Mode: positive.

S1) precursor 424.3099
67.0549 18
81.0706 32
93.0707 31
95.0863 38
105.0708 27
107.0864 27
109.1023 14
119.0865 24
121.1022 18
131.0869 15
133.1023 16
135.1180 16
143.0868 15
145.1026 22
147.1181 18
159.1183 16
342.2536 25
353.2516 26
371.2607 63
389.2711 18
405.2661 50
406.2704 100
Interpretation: Main product ions: 371.2607 C24H35O3+, 95.0863 C7H11+, 93.0707 C7H9+, 81.0706 C6H9+. C24H42NO5+; most likely C24H38O5 as [M+NH4]+. No structure assigned. Class: Steroids and steroid derivatives. RT 359 s.
Candidates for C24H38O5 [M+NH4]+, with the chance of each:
- 3-Dehydrocholic acid, CC(CCC(=O)O)C1CCC2C3C(O)CC4CC(=O)CCC4(C)C3CC(O)C12C: 0.17
- other: 0.83

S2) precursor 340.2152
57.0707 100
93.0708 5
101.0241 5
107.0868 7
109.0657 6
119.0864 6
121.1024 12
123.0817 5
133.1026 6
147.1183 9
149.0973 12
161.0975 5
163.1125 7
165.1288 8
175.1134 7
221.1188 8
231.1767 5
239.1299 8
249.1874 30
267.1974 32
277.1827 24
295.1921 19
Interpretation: Assigned ions: 295.1921 C17H27O4+, 277.1827 C17H25O3+, 267.1974 C16H27O3+, 249.1874 C16H25O2+, 149.0973 C10H13O+, 57.0707 C4H9+. The ion is C18H30NO5+. RT 367 s.

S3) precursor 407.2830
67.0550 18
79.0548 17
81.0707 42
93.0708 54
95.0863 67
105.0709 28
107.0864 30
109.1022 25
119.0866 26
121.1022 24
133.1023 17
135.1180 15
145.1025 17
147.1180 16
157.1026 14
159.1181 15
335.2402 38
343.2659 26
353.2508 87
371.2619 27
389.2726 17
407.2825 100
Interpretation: Fragments: 353.2508 C24H33O2+, 95.0863 C7H11+, 93.0708 C7H9+. C24H39O5+; most likely C24H38O5 as [M+H]+. No structure assigned. Class: Steroids and steroid derivatives. RT 368 s.
Candidates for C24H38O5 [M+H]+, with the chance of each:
- CC(CCC(=O)O)C1CCC2C3C(=O)C(O)C4CC(O)CCC4(C)C3CCC12C: 0.14
- 3alpha,12beta-Dihydroxy-11-oxo-5beta-cholan-24-oic Acid, CC(CCC(=O)O)C1CCC2C3CCC4CC(O)CCC4(C)C3C(=O)C(O)C12C: 0.06
- 7-Ketodeoxycholic acid, CC(CCC(=O)O)C1CCC2C3C(=O)CC4CC(O)CCC4(C)C3CC(O)C12C: 0.04
- CC(CCC(=O)O)C1CCC2C3CCC4CC(O)CCC4(C)C3CC(=O)OC12C: 0.04
- other: 0.72

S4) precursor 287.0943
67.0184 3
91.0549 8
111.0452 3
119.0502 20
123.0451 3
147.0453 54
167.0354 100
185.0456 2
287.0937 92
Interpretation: Putatively Sakuranetin (C16H14O5, [M+H]+): COc1cc(O)c2c(c1)OC(c1ccc(O)cc1)CC2=O. Belongs to Phenylpropanoids and polyketides > Flavonoids. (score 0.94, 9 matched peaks). RT 370 s.

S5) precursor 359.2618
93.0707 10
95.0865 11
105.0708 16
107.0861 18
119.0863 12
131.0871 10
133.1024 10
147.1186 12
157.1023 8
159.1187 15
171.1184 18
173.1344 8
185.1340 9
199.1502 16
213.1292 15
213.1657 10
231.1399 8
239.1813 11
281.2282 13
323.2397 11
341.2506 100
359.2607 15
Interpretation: Fragments: 341.2506 C23H33O2+, 171.1184 C13H15+. The ion is C23H35O3+. RT 351 s.
Candidates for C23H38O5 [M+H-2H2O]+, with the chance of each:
- Norcholic acid, CC(CC(=O)O)C1CCC2C3C(O)CC4CC(O)CCC4(C)C3CC(O)C12C: 0.26
- Noravicholic acid, CC(CC(=O)O)C1C(O)CC2C3C(O)CC4CC(O)CCC4(C)C3CCC21C: 0.13
- CC(CCC(=O)O)C1CCC2C1C(O)CC1C2C(O)CC2CC(O)CCC21C: 0.03
- other: 0.58

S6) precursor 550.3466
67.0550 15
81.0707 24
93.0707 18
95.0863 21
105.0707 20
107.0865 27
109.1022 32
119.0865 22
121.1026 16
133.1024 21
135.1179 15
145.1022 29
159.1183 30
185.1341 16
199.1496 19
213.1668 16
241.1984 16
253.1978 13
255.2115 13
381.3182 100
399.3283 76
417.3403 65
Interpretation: Assigned ions: 417.3403 C24H49O3S+, 399.3283 C24H47O2S+, 381.3182 C24H45OS+. [M+NH4]+ of C27H48O8S: 5b-Cyprinol sulfate, CC(CCCC(CO)COS(=O)(=O)O)C1CCC2C3C(O)CC4CC(O)CCC4(C)C3CC(O)C12C, or an isomer much like it. Class: Steroids and steroid derivatives. RT 356 s.
Candidates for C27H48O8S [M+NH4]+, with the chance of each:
- 5b-Cyprinol sulfate, CC(CCCC(CO)COS(=O)(=O)O)C1CCC2C3C(O)CC4CC(O)CCC4(C)C3CC(O)C12C: 0.36
- CC(CCCC(C)(O)COS(=O)(=O)O)C1CCC2C3C(O)CC4CC(O)CCC4(C)C3CC(O)C12C: 0.08
- CC(COS(=O)(=O)O)C(O)CCC(C)C1CCC2C3C(O)CC4CC(O)CCC4(C)C3CC(O)C12C: 0.04
- other: 0.52

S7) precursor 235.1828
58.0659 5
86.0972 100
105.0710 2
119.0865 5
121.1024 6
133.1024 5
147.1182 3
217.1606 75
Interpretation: Main product ions: 121.1024 C9H13+, 86.0972 C5H12N+, 58.0659 C3H8N+. C14H23N2O+; most likely C14H22N2O as [M+H]+. No structure assigned. Class: Benzene and substituted derivatives. RT 369 s.

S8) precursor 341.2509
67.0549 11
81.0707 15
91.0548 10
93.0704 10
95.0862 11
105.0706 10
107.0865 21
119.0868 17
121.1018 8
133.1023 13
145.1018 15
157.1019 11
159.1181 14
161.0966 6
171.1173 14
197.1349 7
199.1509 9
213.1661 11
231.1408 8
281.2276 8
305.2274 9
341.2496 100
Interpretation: Main product ions: 171.1173 C13H15+, 159.1181 C12H15+, 145.1018 C11H13+, 119.0868 C9H11+, 107.0865 C8H11+, 81.0707 C6H9+. The ion is C23H33O2+. RT 352 s.

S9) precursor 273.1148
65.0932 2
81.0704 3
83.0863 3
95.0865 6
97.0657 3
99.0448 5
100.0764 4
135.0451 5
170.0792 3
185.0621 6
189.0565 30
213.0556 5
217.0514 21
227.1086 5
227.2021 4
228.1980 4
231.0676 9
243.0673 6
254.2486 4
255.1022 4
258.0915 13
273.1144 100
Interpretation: C16H17O4+; most likely C16H16O4 as [M+H]+. No structure assigned. RT 367 s.

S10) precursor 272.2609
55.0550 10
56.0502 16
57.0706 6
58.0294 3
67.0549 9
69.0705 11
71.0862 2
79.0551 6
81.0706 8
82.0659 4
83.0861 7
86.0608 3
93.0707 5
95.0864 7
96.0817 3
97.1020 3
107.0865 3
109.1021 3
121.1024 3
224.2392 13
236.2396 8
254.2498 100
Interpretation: Fragment formulas: 254.2498 C16H32NO+, 224.2392 C15H30N+, 56.0502 C3H6N+. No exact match. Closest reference: SPB 17:1;O2 ([M+H]+ 286.2741), shifted by -14.0157 (-CH2). So [M+H]+ of C16H33NO2. Reads as one CH2 fewer (demethylated form or lower homolog). Treat the relationship as a lead only. RT 375 s.

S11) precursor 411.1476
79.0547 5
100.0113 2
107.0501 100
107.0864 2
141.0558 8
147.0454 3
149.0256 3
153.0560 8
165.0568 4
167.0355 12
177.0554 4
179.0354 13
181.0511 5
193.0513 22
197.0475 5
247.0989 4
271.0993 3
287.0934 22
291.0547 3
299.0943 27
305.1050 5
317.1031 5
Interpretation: Fragments: 299.0943 C17H15O5+, 287.0934 C16H15O5+, 193.0513 C10H9O4+, 107.0501 C7H7O+. C23H23O7+; most likely C23H22O7 as [M+H]+. No structure assigned. Class: Diarylheptanoids. RT 363 s.

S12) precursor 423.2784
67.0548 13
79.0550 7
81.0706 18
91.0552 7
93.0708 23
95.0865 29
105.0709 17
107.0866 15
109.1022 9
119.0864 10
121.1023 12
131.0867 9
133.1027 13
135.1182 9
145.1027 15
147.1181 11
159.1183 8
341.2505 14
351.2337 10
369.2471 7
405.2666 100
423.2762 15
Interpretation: The ion is C24H39O6+. This ion alone may not settle the call. RT 359 s.

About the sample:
Organism: Mus musculus
Instrument: Q Exactive
Study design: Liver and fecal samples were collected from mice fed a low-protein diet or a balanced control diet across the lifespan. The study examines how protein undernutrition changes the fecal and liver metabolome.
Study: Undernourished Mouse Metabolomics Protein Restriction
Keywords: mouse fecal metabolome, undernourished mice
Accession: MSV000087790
